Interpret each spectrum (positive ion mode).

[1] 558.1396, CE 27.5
558.138 = 23 (precursor), 540.128 = 62 (C30H22NO9+ (H2O lost)), 512.136 = 14 (C29H22NO8+ (CH2O2 lost)), 484.141 = 10 (C28H22NO7+ (C2H2O3 lost)), 454.077 = 34 (C22H16NO10+ (C8H8 lost)), 410.088 = 33 (C21H16NO8+ (C9H8O2 lost)), 408.071 = 9 (C21H14NO8+ (C9H10O2 lost)), 392.077 = 10 (C21H14NO7+ (C9H10O3 lost)), 306.024 = 21 (C13H8NO8+), 288.014 = 17, 269.044 = 12 (C15H9O5+), 241.049 = 12 (C14H9O4+), 218.008 = 12, 196.024 = 21 (C8H6NO5+), 178.014 = 14, 171.044 = 9 (C11H7O2+), 169.013 = 13 (C7H5O5+), 168.029 = 9 (C7H6NO4+), 138.019 = 10 (C6H4NO3+), 131.049 = 100 (C9H7O+), 103.055 = 34 (C8H7+), 68.998 = 14 (C3HO2+)
Annotation?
Tentative composition C30H24NO10+. Confidence 0.84.

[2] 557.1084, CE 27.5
435.032 = 4, 391.045 = 4, 341.066 = 16 (C18H13O7+), 323.055 = 4 (C18H11O6+), 321.039 = 5, 271.060 = 7 (C15H11O5+), 270.049 = 3, 269.044 = 46 (C15H9O5+), 257.044 = 5 (C14H9O5+), 241.049 = 31 (C14H9O4+), 237.003 = 8, 225.055 = 3, 209.008 = 3, 185.008 = 5 (C7H5O6+), 147.044 = 4, 139.003 = 11, 131.049 = 100 (C9H7O+), 105.071 = 4, 105.034 = 7 (C7H5O+), 103.055 = 50 (C8H7+), 95.050 = 4, 68.998 = 11 (C3HO2+)
Identity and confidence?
Ion C30H21O11+, likely [M+H]+ of C30H20O11; structure open. Confidence 0.97.

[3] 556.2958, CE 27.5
215.164 = 27 (C12H23O3+), 197.154 = 72 (C12H21O2+), 179.143 = 100 (C12H19O+), 163.060 = 12 (C6H11O5+), 161.132 = 74 (C12H17+), 145.049 = 27 (C6H9O4+), 137.132 = 14 (C10H17+), 135.117 = 12 (C10H15+), 133.101 = 21 (C10H13+), 127.039 = 26 (C6H7O3+), 119.086 = 28 (C9H11+), 109.029 = 12 (C6H5O2+), 105.070 = 16 (C8H9+), 97.029 = 28 (C5H5O2+), 95.086 = 57 (C7H11+), 93.070 = 13 (C7H9+), 85.029 = 100 (C4H5O2+), 81.071 = 41 (C6H9+), 81.034 = 12 (C5H5O+), 69.071 = 13 (C5H9+), 69.034 = 19 (C4H5O+), 67.055 = 12 (C5H7+)
Which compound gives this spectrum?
Ion C24H46NO13+, likely [M+NH4]+ of C24H42O13; structure open. Confidence 0.94.

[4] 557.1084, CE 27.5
435.032 = 4, 391.045 = 4, 341.066 = 16 (C18H13O7+), 323.055 = 4 (C18H11O6+), 321.039 = 5, 271.060 = 7 (C15H11O5+), 270.049 = 3, 269.044 = 46 (C15H9O5+), 257.044 = 5 (C14H9O5+), 241.049 = 31 (C14H9O4+), 237.003 = 8, 225.055 = 3, 209.008 = 3, 185.008 = 5 (C7H5O6+), 147.044 = 4, 139.003 = 11, 131.049 = 100 (C9H7O+), 105.071 = 4, 105.034 = 7 (C7H5O+), 103.055 = 50 (C8H7+), 95.050 = 4, 68.998 = 11 (C3HO2+)
What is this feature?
Ion C30H21O11+, likely [M+H]+ of C30H20O11; structure open. Confidence 0.97.

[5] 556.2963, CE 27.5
215.164 = 29 (C12H23O3+), 197.154 = 75 (C12H21O2+), 179.143 = 100 (C12H19O+), 163.060 = 11 (C6H11O5+), 161.132 = 60 (C12H17+), 145.049 = 31 (C6H9O4+), 137.132 = 13 (C10H17+), 135.117 = 9 (C10H15+), 133.101 = 17 (C10H13+), 127.039 = 26 (C6H7O3+), 119.086 = 23 (C9H11+), 109.029 = 10 (C6H5O2+), 105.070 = 13 (C8H9+), 105.018 = 9 (C3H5O4+), 97.029 = 25 (C5H5O2+), 95.086 = 44 (C7H11+), 93.070 = 11 (C7H9+), 91.055 = 10 (C7H7+), 85.029 = 81 (C4H5O2+), 81.071 = 33 (C6H9+), 69.034 = 16 (C4H5O+), 67.055 = 12 (C5H7+)
What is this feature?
Ion C24H46NO13+, likely [M+NH4]+ of C24H42O13; structure open. Confidence 0.95.

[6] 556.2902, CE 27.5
313.179 = 4 (C20H25O3+), 297.185 = 4 (C20H25O2+), 295.168 = 1, 235.148 = 2, 199.148 = 1, 197.132 = 2, 171.117 = 2, 169.101 = 1, 159.117 = 2, 157.101 = 1, 155.070 = 1, 145.101 = 2, 124.039 = 100 (C6H6NO2+), 119.086 = 4, 106.029 = 1, 105.070 = 1, 96.045 = 4, 95.086 = 1, 81.071 = 1, 80.050 = 5 (C5H6N+), 67.055 = 1
Best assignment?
Ion C31H42NO8+, likely [M+H]+ of C31H41NO8; structure open. Confidence 0.98.

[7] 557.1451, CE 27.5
539.123 = 6, 285.076 = 24 (C16H13O5+), 273.076 = 100 (C15H13O5+), 257.081 = 18 (C15H13O4+), 239.070 = 5 (C15H11O3+), 221.060 = 6 (C15H9O2+), 211.075 = 7 (C14H11O2+), 197.060 = 4, 183.081 = 8 (C13H11O+), 169.013 = 58 (C7H5O5+), 165.070 = 9 (C13H9+), 155.085 = 6 (C12H11+), 143.049 = 4, 141.070 = 4 (C11H9+), 131.049 = 53 (C9H7O+), 125.023 = 5 (C6H5O3+), 115.054 = 7 (C9H7+), 107.013 = 5, 105.034 = 7 (C7H5O+), 103.055 = 23 (C8H7+), 91.055 = 36 (C7H7+), 69.034 = 7 (C4H5O+)
What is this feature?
Ion C31H25O10+, likely [M+H]+ of C31H24O10; structure open. Confidence 0.97.

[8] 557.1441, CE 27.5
285.075 = 24 (C16H13O5+), 274.079 = 4, 273.075 = 100 (C15H13O5+), 257.081 = 16 (C15H13O4+), 239.070 = 5 (C15H11O3+), 221.059 = 7 (C15H9O2+), 211.075 = 7 (C14H11O2+), 197.059 = 4 (C13H9O2+), 193.064 = 4, 183.081 = 7 (C13H11O+), 169.013 = 66 (C7H5O5+), 165.070 = 11 (C13H9+), 155.086 = 7 (C12H11+), 153.018 = 4 (C7H5O4+), 141.070 = 5 (C11H9+), 131.049 = 65 (C9H7O+), 115.054 = 8 (C9H7+), 107.013 = 5, 105.034 = 9 (C7H5O+), 103.055 = 29 (C8H7+), 91.055 = 37 (C7H7+), 69.034 = 7 (C4H5O+)
What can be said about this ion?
The ion is C31H25O10+. Confidence 0.97.

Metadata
Organism listed for the study: Scutellaria barbata
Acquired on: Q Exactive
Dataset: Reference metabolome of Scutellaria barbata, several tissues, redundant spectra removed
